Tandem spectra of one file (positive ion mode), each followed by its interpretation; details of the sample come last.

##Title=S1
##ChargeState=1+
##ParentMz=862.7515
862.7469|0.45 [C53H100NO7+ precursor] 827.7114|1.00 [C53H95O6+ loss of H2O + NH3] 809.6984|0.07 [C53H93O5+ loss of 2 H2O + NH3] 761.5863|0.01 745.6215|0.26 [C46H83NO6+•]
709.7015|0.01 709.5498|0.09 599.5018|0.14 573.4871|0.08 [C37H65O4+] 571.4687|0.11
549.4861|0.25 [C35H65O4+] 547.4716|0.02 545.4553|0.09 [C35H61O4+] 317.2474|0.02 261.2209|0.08 [C18H29O+]
243.2099|0.02
Call: Ion formula C53H100NO7+; adduct and structure open. Estimated probability 0.94. RT = 9.0 min

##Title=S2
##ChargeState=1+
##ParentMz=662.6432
662.6426|0.09 [C43H84NO3+ precursor] 644.6315|0.29 [C43H82NO2+ loss of H2O] 636.6272|0.18 [C41H82NO3+ loss of C2H2] 626.6203|0.02 618.6172|1.00 [C41H80NO2+ loss of C2H4O]
600.6050|0.10 [C41H78NO+ loss of C2H6O2] 588.6075|0.02 354.3727|0.01 296.2941|0.02 282.2786|0.06 [C18H36NO+]
278.2837|0.11 [C19H36N+] 264.2685|0.39 [C18H34N+] 252.2691|0.04 250.2518|0.01
Call: Level 3: Cer 18:1;O2/25:1 | C43H83NO3 | [M+H]+. Double-bond positions are not determined. RT = 8.7 min

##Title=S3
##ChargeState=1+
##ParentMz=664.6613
664.6609|0.21 [C43H86NO3+ precursor] 646.6508|1.00 [C43H84NO2+ loss of H2O] 628.6388|0.09 [C43H82NO+ loss of 2 H2O] 616.6391|0.02 369.3519|0.01
296.2941|0.06 [C19H38NO+] 282.2808|0.01 278.2847|0.40 [C19H36N+] 266.2839|0.03 264.2691|0.06 [C18H34N+]
Call: Ion formula C43H86NO3+; adduct and structure open. Class: Sphingolipids. Estimated probability 1.00. RT = 9.1 min

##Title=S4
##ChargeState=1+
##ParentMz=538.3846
538.3837|0.50 [C27H57NO7P+ precursor] 521.4264|0.01 520.3699|0.01 510.4434|0.01 510.3918|1.00 [C26H57NO6P+ loss of CO]
510.3577|0.13 [C25H53NO7P+ loss of C2H4] 379.2807|0.19 283.1765|0.04 184.0738|0.35 [C5H15NO4P+] 151.1451|0.01
133.0871|0.02 125.0103|0.02 124.9984|0.02 104.1091|0.02
Call: C27H57NO7P+; most likely C27H56NO7P as [M+H]+. No structure assigned. Class: Glycerophospholipids. Estimated probability 0.98. RT = 3.0 min

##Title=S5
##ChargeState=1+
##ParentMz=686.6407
686.6398|1.00 [C43H85NNaO3+ precursor] 684.4437|0.01 680.5951|0.01 669.5596|0.08 664.6579|0.07
663.4523|0.05 646.6472|0.41 645.5612|0.07 628.6360|0.04 616.6332|0.02
607.3834|0.01 551.3309|0.01 495.2661|0.02 369.3517|0.46 [C27H45+] 368.1723|0.01
367.3354|0.05 318.2109|0.01 317.2081|0.02 301.2178|0.01 296.2956|0.01
287.2704|0.01 278.2831|0.07 277.2130|0.01 264.2698|0.01 259.2426|0.01
243.2109|0.01 161.1315|0.01 147.1180|0.01
Call: Lipid Cer 43:1;O2 (C43H85NO3, [M+Na]+); chains and positions are not fixed. This ion alone may not settle the call. Estimated probability 0.90. RT = 9.1 min

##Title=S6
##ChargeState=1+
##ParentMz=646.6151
646.6124|0.24 [C42H80NO3+ precursor] 628.6019|1.00 [C42H78NO2+ loss of H2O] 610.5915|0.09 [C42H76NO+ loss of 2 H2O] 598.5912|0.02 282.2798|0.03
280.2637|0.03 264.2689|0.22 [C18H34N+] 262.2530|0.20 [C18H32N+] 252.2687|0.02 250.2532|0.02
Call: C42H80NO3+; most likely C42H79NO3 as [M+H]+. No structure assigned. Class: Sphingolipids. Estimated probability 0.99. RT = 8.2 min

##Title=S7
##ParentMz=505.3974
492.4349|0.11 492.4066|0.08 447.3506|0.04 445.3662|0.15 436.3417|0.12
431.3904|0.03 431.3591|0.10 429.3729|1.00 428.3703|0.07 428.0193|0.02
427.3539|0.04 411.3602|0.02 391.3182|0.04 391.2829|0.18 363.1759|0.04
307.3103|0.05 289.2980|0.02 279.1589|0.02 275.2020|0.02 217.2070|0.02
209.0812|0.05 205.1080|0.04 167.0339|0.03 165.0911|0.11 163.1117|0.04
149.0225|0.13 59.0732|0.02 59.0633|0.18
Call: No annotation. RT = 5.6 min

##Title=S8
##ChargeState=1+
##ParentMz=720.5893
720.5853|1.00 [C40H83NO7P+ precursor] 718.2787|0.01 658.5402|0.01 641.5117|0.01 623.5043|0.01
605.3141|0.05 579.5344|0.26 [C37H71O4+] 337.2727|0.01 [C21H37O3+] 184.0734|0.24 [C5H15NO4P+]
Call: Lipid: PC O-32:0 (C40H82NO7P, [M+H]+). RT = 7.3 min

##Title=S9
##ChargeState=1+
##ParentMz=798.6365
798.6282|1.00 [C46H89NO7P+ precursor] 796.0684|0.01 788.6123|0.02 787.6061|0.32 784.5803|0.01
762.6022|0.01 186.0775|0.01 185.0758|0.04 184.0733|0.21 [C5H15NO4P+]
Call: Level 3: PC O-38:3 | C46H88NO7P | [M+H]+. Only the total of carbons and double bonds is known. RT = 7.5 min

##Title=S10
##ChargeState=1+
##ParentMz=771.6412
718.5738|0.95 630.5469|0.03 534.5226|0.03 185.0758|0.05 184.0733|1.00 [C5H15NO4P+]
Call: Lipid: SM 39:2;O2 (C44H87N2O6P, [M+H]+). Sum composition; the individual chains are not resolved. RT = 7.1 min

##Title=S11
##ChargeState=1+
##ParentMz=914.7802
914.7786|0.41 [C57H104NO7+ precursor] 879.7401|1.00 [C57H99O6+ loss of H2O + NH3] 861.7311|0.02 853.7203|0.21 [C54H95NO6+•] 852.6837|0.07
782.5674|0.03 601.5171|0.06 [C39H69O4+] 599.5020|0.06 [C39H67O4+] 597.4869|0.12 [C39H65O4+] 577.5112|0.01
575.5002|0.01 261.2206|0.02
Call: Ion formula C57H104NO7+; adduct and structure open. Class: Glycerolipids. Estimated probability 0.98. RT = 9.1 min

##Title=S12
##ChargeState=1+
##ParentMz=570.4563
570.4573|1.00 [C29H64NO9+ precursor] 568.6310|0.01 553.4294|0.05 [C29H61O9+ loss of NH3] 526.4313|0.13 523.3588|0.01
509.4051|0.01 371.2283|0.35 [C16H35O9+] 327.2024|0.06 [C14H31O8+] 283.1750|0.01 265.1638|0.01
221.1382|0.01 177.1120|0.05 [C8H17O4+] 133.0859|0.08 [C6H13O3+] 89.0610|0.03
Call: C29H64NO9+; most likely C29H60O9 as [M+NH4]+. No structure assigned. Estimated probability 0.93. RT = 2.0 min.
Chance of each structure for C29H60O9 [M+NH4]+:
CCCCCCCCCCCC(C)OCCOCCOCCOCCOCCOCCOCCOCCO 0.23
CCCCCCCCCCCCCOCCOCCOCCOCCOCCOCCOCCOCCO 0.06
CCCCCCC(CCCCCC)OCCOCCOCCOCCOCCOCCOCCOCCO (in silico) 0.03
something else 0.68

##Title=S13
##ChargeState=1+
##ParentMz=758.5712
758.5697|1.00 [C42H81NO8P+ precursor] 756.1454|0.01 677.5816|0.01 641.5096|0.14 184.0729|0.25 [C5H15NO4P+]
Call: Lipid PC 34:2 (C42H80NO8P, [M+H]+); chains and positions are not fixed. Estimated probability 0.92. RT = 7.8 min

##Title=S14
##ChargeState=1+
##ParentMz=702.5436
702.5433|1.00 [C39H77NO7P+ precursor] 700.3019|0.01 684.5312|0.02 561.5232|0.15 [C37H69O3+] 462.2966|0.03 [C23H45NO6P+]
438.2958|0.01 392.2928|0.01 390.2768|0.04 [C20H41NO4P+] 364.2611|0.21 339.2894|0.52 [C21H39O3+]
313.2735|0.07 [C19H37O3+] 311.2571|0.01 308.2954|0.01 279.2679|0.02 266.2843|0.01
265.2534|0.01 184.0720|0.01 135.1162|0.01
Call: C39H77NO7P+; most likely C39H76NO7P as [M+H]+. No structure assigned. Class: Glycerophospholipids. Estimated probability 1.00. RT = 7.2 min

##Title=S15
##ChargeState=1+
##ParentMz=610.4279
610.4282|1.00 [C34H60NO8+ precursor] 593.4764|0.01 593.4042|0.04 [C34H57O8+ loss of NH3] 575.4680|0.01 557.3813|0.22 [C34H53O6+ loss of 2 H2O + NH3]
513.3920|0.01 482.3743|0.11 [C32H50O3+•] 441.3722|0.04 [C30H49O2+] 417.3714|0.78 [C28H49O2+] 327.1068|0.01
291.0863|0.01 217.0843|0.01 194.0650|0.01 175.0750|0.03 [C11H11O2+] 151.0747|0.36 [C9H11O2+]
141.0176|0.02
Call: C34H60NO8+; most likely C34H56O8 as [M+NH4]+. No structure assigned. Class: Prenol lipids. Estimated probability 1.00. RT = 2.9 min.
Chance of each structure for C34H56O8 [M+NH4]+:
Cc1c(OC2OC(C(=O)O)C(O)C(O)C2O)cc2c(c1C)OC(C)(CCCC(C)CCCC(C)CCCC(C)C)CC2 (in silico) 0.19
something else 0.81

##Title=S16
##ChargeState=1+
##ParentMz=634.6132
634.6130|0.24 [C41H80NO3+ precursor] 616.6014|1.00 [C41H78NO2+ loss of H2O] 608.5945|0.07 [C39H78NO3+ loss of C2H2] 598.5930|0.09 [C41H76NO+ loss of 2 H2O] 590.5860|0.41 [C39H76NO2+ loss of C2H4O]
586.5923|0.02 572.5756|0.04 [C39H74NO+ loss of C2H6O2] 560.5726|0.01 354.3733|0.02 282.2784|0.01
280.2635|0.07 [C18H34NO+] 268.2614|0.02 264.2684|0.09 [C18H34N+] 262.2527|0.45 [C18H32N+] 254.2481|0.02
252.2694|0.02 250.2530|0.14 [C17H32N+] 238.2509|0.01 236.2366|0.16 [C16H30N+] 224.2385|0.01
Call: Ion formula C41H80NO3+; adduct and structure open. Estimated probability 1.00. RT = 8.3 min

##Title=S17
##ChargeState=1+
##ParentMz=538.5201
538.5140|0.06 [C34H68NO3+ precursor] 520.5151|1.00 520.4558|0.08 301.0558|0.19 300.0674|0.10
299.0647|0.29 282.2782|0.15 [C18H36NO+] 264.2704|0.49 252.2634|0.03 241.0856|0.03
236.2374|0.18 [C16H30N+] 167.0546|0.02 60.0503|0.06
Call: Lipid: Cer 34:1;O2 (C34H67NO3, [M+H]+). Sum composition; the individual chains are not resolved. RT = 6.9 min

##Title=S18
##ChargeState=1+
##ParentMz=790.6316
576.5335|0.65 [C37H70NO3+] 548.5020|0.31 [C35H66NO3+] 531.4755|0.04 517.3915|0.02 493.3870|0.04
491.3732|0.02 475.4143|0.47 419.3503|0.43 [C27H47O3+] 186.0774|0.04 185.0766|0.11
184.0735|1.00 [C5H15NO4P+]
Call: [M+H]+ of PC 36:0, C44H88NO8P (rule-based lipid annotation). Sum composition; the individual chains are not resolved. RT = 8.2 min

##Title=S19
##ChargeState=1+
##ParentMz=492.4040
492.3999|0.43 [C30H54NO4+ precursor] 478.4196|0.08 478.3899|1.00 [C29H52NO4+ loss of CH2] 478.3358|0.01 478.2880|0.02
475.2956|0.07 449.3893|0.03 449.3373|0.50 449.2292|0.02 449.1829|0.01
429.3667|0.04 429.2389|0.12 391.3253|0.01 391.2852|0.61 [C24H39O4+] 307.1063|0.02
279.1614|0.22 251.0452|0.02 209.0833|0.12 195.1261|0.01 191.0700|0.11 [C11H11O3+]
175.1425|0.03 167.0330|0.13 [C8H7O4+] 165.0284|0.02 149.0223|0.42 [C8H5O3+] 102.1279|0.56 [C6H16N+]
Call: Ion formula C30H54NO4+; adduct and structure open. Estimated probability 0.93. RT = 3.6 min

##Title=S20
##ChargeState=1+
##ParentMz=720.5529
720.5546|1.00 [C39H79NO8P+ precursor] 717.5896|0.78 699.5806|0.01 576.5065|0.01 186.0781|0.02
185.0759|0.03 184.0735|0.78 [C5H15NO4P+] 124.9992|0.01
Call: phosphatidylcholine; PC 31:0; C39H78NO8P; [M+H]+. RT = 6.4 min

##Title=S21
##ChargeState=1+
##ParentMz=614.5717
614.5699|0.10 [C37H76NO5+ precursor] 579.5339|1.00 [C37H71O4+ loss of H2O + NH3] 429.3712|0.15 429.2721|0.01 429.2361|0.02
413.3045|0.01 413.2656|0.38 341.3051|0.18 [C21H41O3+] 327.2896|0.04 [C20H39O3+] 313.2740|0.17 [C19H37O3+]
301.1427|0.03 253.2500|0.01 205.1227|0.01 189.0135|0.01 165.0898|0.05
163.1105|0.02 123.1196|0.01
Call: C37H76NO5+; most likely C37H72O5 as [M+NH4]+. No structure assigned. Class: Glycerolipids. Estimated probability 0.98. RT = 8.5 min

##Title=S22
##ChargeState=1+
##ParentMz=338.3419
338.3413|1.00 [C22H44NO+ precursor] 321.3141|0.12 [C22H41O+ loss of NH3] 321.2525|0.02 303.3049|0.07 [C22H39+ loss of H2O + NH3] 282.2793|0.01 [C18H36NO+ loss of C4H8]
279.0914|0.02 268.2579|0.01 256.2649|0.01 [C16H34NO+ loss of C6H10] 240.2326|0.01 [C15H30NO+ loss of C7H14] 219.2089|0.01
212.2001|0.01 [C13H26NO+] 177.1624|0.01 167.1416|0.01 163.1481|0.02 [C12H19+] 156.1380|0.01 [C9H18NO+]
153.1300|0.01 149.1310|0.03 142.1226|0.01 [C8H16NO+] 137.1315|0.01 [C10H17+] 135.1167|0.03 [C10H15+]
134.0973|0.01 125.0949|0.01 123.1170|0.02 [C9H15+] 121.1019|0.01 [C9H13+] 97.1018|0.01 [C7H13+]
69.0725|0.01 57.0716|0.01 55.0562|0.01
Call: C22H44NO+; most likely C22H43NO as [M+H]+. No structure assigned. Class: Fatty Acyls. Estimated probability 0.95. RT = 4.4 min

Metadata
Source: Homo sapiens
Material: plasma
Data set: Metabolomics Workbench ST000668 - GNPS - Diet manipulation on the lipidome
Keywords: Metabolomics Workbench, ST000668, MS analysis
